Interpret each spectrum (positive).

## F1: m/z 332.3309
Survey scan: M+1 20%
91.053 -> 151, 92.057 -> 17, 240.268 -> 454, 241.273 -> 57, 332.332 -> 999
[M]+ of C23H42N: Benzyl-dimethyl-tetradecylammonium, CCCCCCCCCCCCCC[N+](C)(C)Cc1ccccc1, or an isomer much like it. Likely class: Benzene and substituted derivatives. Retention 3.0 min. CE 15.
Candidates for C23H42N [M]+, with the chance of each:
  Benzyl-dimethyl-tetradecylammonium, CCCCCCCCCCCCCC[N+](C)(C)Cc1ccccc1, p=97%
  something else, p=3%
Peak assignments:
  91.053: C7H7+
  240.268: C16H34N+
  332.332: C23H42N+ precursor

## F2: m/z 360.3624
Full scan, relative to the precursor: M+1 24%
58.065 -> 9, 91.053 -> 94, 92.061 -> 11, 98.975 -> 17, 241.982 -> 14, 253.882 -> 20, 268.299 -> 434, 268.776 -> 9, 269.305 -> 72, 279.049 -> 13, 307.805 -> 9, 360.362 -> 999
[M]+ of C25H46N: Cetalkonium, CCCCCCCCCCCCCCCC[N+](C)(C)Cc1ccccc1, or an isomer much like it. Likely class: Benzene and substituted derivatives. Retention 2.7 min. CE 15.
Candidates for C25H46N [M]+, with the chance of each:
  Cetalkonium, CCCCCCCCCCCCCCCC[N+](C)(C)Cc1ccccc1, p=95%
  something else, p=5%
Peak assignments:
  91.053: C7H7+
  268.299: C18H38N+
  360.362: C25H46N+ precursor

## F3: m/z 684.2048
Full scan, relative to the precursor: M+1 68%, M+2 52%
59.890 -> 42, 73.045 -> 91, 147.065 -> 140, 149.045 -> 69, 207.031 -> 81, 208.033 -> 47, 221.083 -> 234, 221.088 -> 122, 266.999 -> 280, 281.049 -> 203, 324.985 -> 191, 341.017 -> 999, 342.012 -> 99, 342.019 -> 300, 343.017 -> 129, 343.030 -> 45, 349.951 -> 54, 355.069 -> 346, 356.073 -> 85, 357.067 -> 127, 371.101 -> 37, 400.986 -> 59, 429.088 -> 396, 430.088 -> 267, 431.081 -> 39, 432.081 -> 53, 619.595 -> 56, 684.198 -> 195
Unassigned. Retention 2.8 min. CE 15.

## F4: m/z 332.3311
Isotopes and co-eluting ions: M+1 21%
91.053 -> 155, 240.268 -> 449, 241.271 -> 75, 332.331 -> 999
[M]+ of C23H42N: Benzyl-dimethyl-tetradecylammonium, CCCCCCCCCCCCCC[N+](C)(C)Cc1ccccc1, or an isomer much like it. Likely class: Benzene and substituted derivatives. Retention 2.8 min. CE 15.
Candidates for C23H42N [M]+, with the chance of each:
  Benzyl-dimethyl-tetradecylammonium, CCCCCCCCCCCCCC[N+](C)(C)Cc1ccccc1, p=97%
  something else, p=3%
Peak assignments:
  91.053: C7H7+
  240.268: C16H34N+
  332.331: C23H42N+ precursor

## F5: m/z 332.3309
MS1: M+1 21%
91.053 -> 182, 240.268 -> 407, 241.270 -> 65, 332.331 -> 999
[M]+ of C23H42N: Benzyl-dimethyl-tetradecylammonium, CCCCCCCCCCCCCC[N+](C)(C)Cc1ccccc1, or an isomer much like it. Likely class: Benzene and substituted derivatives. Retention 2.8 min. CE 15.
Candidates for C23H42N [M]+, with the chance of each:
  Benzyl-dimethyl-tetradecylammonium, CCCCCCCCCCCCCC[N+](C)(C)Cc1ccccc1, p=97%
  something else, p=3%
Peak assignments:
  91.053: C7H7+
  240.268: C16H34N+
  332.331: C23H42N+ precursor

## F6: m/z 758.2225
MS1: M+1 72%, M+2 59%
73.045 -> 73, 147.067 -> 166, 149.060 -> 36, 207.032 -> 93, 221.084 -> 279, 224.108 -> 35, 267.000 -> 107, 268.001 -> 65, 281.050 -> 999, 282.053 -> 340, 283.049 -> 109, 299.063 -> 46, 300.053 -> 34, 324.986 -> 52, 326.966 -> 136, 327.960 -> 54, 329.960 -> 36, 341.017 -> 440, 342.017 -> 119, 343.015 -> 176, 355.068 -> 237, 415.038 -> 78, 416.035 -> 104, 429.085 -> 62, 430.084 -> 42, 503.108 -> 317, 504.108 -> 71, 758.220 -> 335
No annotation. Retention 2.8 min. CE 15.

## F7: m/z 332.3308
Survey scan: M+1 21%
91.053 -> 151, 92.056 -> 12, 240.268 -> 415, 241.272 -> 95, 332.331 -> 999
[M]+ of C23H42N: Benzyl-dimethyl-tetradecylammonium, CCCCCCCCCCCCCC[N+](C)(C)Cc1ccccc1, or an isomer much like it. Likely class: Benzene and substituted derivatives. Retention 2.9 min. CE 15.
Candidates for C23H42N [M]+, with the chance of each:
  Benzyl-dimethyl-tetradecylammonium, CCCCCCCCCCCCCC[N+](C)(C)Cc1ccccc1, p=97%
  something else, p=3%
Peak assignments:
  91.053: C7H7+
  240.268: C16H34N+
  332.331: C23H42N+ precursor

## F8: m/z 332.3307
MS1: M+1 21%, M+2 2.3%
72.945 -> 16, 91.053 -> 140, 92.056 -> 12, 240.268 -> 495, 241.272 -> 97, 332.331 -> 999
[M]+ of C23H42N: Benzyl-dimethyl-tetradecylammonium, CCCCCCCCCCCCCC[N+](C)(C)Cc1ccccc1, or an isomer much like it. Likely class: Benzene and substituted derivatives. Retention 2.9 min. CE 15.
Candidates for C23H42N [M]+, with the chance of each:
  Benzyl-dimethyl-tetradecylammonium, CCCCCCCCCCCCCC[N+](C)(C)Cc1ccccc1, p=97%
  something else, p=3%
Peak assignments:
  91.053: C7H7+
  240.268: C16H34N+
  332.331: C23H42N+ precursor

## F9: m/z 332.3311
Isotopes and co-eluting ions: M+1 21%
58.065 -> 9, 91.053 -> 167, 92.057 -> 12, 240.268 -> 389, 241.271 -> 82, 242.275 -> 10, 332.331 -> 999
[M]+ of C23H42N: Benzyl-dimethyl-tetradecylammonium, CCCCCCCCCCCCCC[N+](C)(C)Cc1ccccc1, or an isomer much like it. Likely class: Benzene and substituted derivatives. Retention 2.8 min. CE 15.
Candidates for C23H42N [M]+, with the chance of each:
  Benzyl-dimethyl-tetradecylammonium, CCCCCCCCCCCCCC[N+](C)(C)Cc1ccccc1, p=97%
  something else, p=3%
Peak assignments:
  91.053: C7H7+
  240.268: C16H34N+
  332.331: C23H42N+ precursor

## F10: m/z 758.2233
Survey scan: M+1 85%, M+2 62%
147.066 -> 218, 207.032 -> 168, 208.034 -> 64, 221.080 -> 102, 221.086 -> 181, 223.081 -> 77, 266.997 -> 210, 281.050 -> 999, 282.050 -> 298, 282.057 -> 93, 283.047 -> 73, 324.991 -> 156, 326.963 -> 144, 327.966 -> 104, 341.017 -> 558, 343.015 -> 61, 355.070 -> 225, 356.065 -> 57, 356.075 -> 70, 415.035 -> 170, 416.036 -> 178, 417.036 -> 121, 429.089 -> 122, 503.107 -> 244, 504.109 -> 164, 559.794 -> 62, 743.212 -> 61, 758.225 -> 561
No confident match or formula. Retention 2.9 min. CE 15.

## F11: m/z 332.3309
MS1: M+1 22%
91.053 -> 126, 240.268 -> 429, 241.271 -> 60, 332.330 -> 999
[M]+ of C23H42N: Benzyl-dimethyl-tetradecylammonium, CCCCCCCCCCCCCC[N+](C)(C)Cc1ccccc1, or an isomer much like it. Likely class: Benzene and substituted derivatives. Retention 2.8 min. CE 15.
Candidates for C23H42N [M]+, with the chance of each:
  Benzyl-dimethyl-tetradecylammonium, CCCCCCCCCCCCCC[N+](C)(C)Cc1ccccc1, p=97%
  something else, p=3%
Peak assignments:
  91.053: C7H7+
  240.268: C16H34N+
  332.330: C23H42N+ precursor

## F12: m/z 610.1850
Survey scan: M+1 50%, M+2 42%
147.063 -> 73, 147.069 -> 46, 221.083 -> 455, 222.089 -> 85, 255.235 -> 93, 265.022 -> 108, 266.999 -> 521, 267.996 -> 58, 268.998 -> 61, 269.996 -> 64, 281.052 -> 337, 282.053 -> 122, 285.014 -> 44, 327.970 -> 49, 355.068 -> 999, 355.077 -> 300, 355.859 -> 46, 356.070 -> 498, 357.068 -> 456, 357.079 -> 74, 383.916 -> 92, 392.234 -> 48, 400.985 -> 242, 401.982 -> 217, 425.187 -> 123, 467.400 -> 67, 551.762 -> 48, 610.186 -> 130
No annotation. Retention 2.7 min. CE 15.

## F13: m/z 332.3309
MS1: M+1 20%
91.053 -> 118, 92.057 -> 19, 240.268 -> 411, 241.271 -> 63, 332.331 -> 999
[M]+ of C23H42N: Benzyl-dimethyl-tetradecylammonium, CCCCCCCCCCCCCC[N+](C)(C)Cc1ccccc1, or an isomer much like it. Likely class: Benzene and substituted derivatives. Retention 3.0 min. CE 15.
Candidates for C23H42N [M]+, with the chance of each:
  Benzyl-dimethyl-tetradecylammonium, CCCCCCCCCCCCCC[N+](C)(C)Cc1ccccc1, p=97%
  something else, p=3%
Peak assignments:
  91.053: C7H7+
  240.268: C16H34N+
  332.331: C23H42N+ precursor

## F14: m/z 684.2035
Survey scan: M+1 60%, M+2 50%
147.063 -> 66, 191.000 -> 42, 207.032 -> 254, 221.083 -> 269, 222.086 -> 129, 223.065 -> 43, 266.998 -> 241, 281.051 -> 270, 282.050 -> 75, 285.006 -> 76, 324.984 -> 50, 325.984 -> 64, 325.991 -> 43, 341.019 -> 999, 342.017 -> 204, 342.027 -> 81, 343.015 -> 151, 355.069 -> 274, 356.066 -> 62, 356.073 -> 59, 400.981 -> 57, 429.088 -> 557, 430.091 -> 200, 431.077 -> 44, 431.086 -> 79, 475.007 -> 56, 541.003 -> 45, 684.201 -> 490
Unknown. Retention 2.9 min. CE 15.

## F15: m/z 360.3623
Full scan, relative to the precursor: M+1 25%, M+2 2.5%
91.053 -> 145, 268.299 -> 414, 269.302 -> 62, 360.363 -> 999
[M]+ of C25H46N: Cetalkonium, CCCCCCCCCCCCCCCC[N+](C)(C)Cc1ccccc1, or an isomer much like it. Likely class: Benzene and substituted derivatives. Retention 2.8 min. CE 15.
Candidates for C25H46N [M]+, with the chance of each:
  Cetalkonium, CCCCCCCCCCCCCCCC[N+](C)(C)Cc1ccccc1, p=97%
  something else, p=3%
Peak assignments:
  91.053: C7H7+
  268.299: C18H38N+
  360.363: C25H46N+ precursor

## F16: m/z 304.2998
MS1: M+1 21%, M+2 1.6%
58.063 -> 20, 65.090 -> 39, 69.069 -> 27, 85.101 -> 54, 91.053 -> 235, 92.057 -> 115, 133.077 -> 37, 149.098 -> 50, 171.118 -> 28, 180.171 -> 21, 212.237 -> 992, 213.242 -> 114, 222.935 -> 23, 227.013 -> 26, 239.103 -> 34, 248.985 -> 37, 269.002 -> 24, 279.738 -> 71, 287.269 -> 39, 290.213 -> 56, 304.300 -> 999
[M]+ of C21H38N: Benzododecinium, CCCCCCCCCCCC[N+](C)(C)Cc1ccccc1, or an isomer much like it. Likely class: Benzene and substituted derivatives. Retention 2.8 min. CE 15.
Candidates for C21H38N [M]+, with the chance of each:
  Benzododecinium, CCCCCCCCCCCC[N+](C)(C)Cc1ccccc1, p=92%
  something else, p=8%
Peak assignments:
  85.101: C6H13+
  91.053: C7H7+
  212.237: C14H30N+
  304.300: C21H38N+ precursor

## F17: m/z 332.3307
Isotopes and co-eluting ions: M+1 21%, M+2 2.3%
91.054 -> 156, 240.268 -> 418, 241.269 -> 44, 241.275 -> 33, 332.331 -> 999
[M]+ of C23H42N: Benzyl-dimethyl-tetradecylammonium, CCCCCCCCCCCCCC[N+](C)(C)Cc1ccccc1, or an isomer much like it. Likely class: Benzene and substituted derivatives. Retention 2.9 min. CE 15.
Candidates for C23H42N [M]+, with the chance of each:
  Benzyl-dimethyl-tetradecylammonium, CCCCCCCCCCCCCC[N+](C)(C)Cc1ccccc1, p=97%
  something else, p=3%
Peak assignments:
  91.054: C7H7+
  240.268: C16H34N+
  332.331: C23H42N+ precursor

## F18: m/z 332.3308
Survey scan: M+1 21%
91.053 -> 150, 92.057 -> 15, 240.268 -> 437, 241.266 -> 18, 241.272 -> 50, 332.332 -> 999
[M]+ of C23H42N: Benzyl-dimethyl-tetradecylammonium, CCCCCCCCCCCCCC[N+](C)(C)Cc1ccccc1, or an isomer much like it. Likely class: Benzene and substituted derivatives. Retention 2.9 min. CE 15.
Candidates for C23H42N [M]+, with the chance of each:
  Benzyl-dimethyl-tetradecylammonium, CCCCCCCCCCCCCC[N+](C)(C)Cc1ccccc1, p=97%
  something else, p=3%
Peak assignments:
  91.053: C7H7+
  240.268: C16H34N+
  332.332: C23H42N+ precursor

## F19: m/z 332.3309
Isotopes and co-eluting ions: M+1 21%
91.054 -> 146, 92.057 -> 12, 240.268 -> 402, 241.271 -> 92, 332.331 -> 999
[M]+ of C23H42N: Benzyl-dimethyl-tetradecylammonium, CCCCCCCCCCCCCC[N+](C)(C)Cc1ccccc1, or an isomer much like it. Likely class: Benzene and substituted derivatives. Retention 2.8 min. CE 15.
Candidates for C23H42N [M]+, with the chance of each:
  Benzyl-dimethyl-tetradecylammonium, CCCCCCCCCCCCCC[N+](C)(C)Cc1ccccc1, p=97%
  something else, p=3%
Peak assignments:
  91.054: C7H7+
  240.268: C16H34N+
  332.331: C23H42N+ precursor

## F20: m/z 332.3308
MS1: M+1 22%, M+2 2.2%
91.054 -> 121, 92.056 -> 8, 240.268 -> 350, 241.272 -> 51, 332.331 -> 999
[M]+ of C23H42N: Benzyl-dimethyl-tetradecylammonium, CCCCCCCCCCCCCC[N+](C)(C)Cc1ccccc1, or an isomer much like it. Likely class: Benzene and substituted derivatives. Retention 2.9 min. CE 15.
Candidates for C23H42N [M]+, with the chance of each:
  Benzyl-dimethyl-tetradecylammonium, CCCCCCCCCCCCCC[N+](C)(C)Cc1ccccc1, p=97%
  something else, p=3%
Peak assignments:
  91.054: C7H7+
  240.268: C16H34N+
  332.331: C23H42N+ precursor

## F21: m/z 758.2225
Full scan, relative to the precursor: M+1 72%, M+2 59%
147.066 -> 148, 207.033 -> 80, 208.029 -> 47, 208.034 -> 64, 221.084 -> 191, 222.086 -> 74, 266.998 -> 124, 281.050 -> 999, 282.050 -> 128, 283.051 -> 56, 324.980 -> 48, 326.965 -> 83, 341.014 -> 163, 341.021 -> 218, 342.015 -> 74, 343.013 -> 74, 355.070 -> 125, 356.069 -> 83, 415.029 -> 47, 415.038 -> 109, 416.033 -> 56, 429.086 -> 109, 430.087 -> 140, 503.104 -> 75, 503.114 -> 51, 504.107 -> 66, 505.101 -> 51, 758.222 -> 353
No confident match or formula. Retention 2.8 min. CE 15.

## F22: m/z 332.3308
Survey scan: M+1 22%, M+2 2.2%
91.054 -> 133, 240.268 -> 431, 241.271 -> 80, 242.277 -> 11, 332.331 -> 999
[M]+ of C23H42N: Benzyl-dimethyl-tetradecylammonium, CCCCCCCCCCCCCC[N+](C)(C)Cc1ccccc1, or an isomer much like it. Likely class: Benzene and substituted derivatives. Retention 2.9 min. CE 15.
Candidates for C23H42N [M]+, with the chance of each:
  Benzyl-dimethyl-tetradecylammonium, CCCCCCCCCCCCCC[N+](C)(C)Cc1ccccc1, p=97%
  something else, p=3%
Peak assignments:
  91.054: C7H7+
  240.268: C16H34N+
  332.331: C23H42N+ precursor

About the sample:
Instrument: Waters SYNAPT G2-S
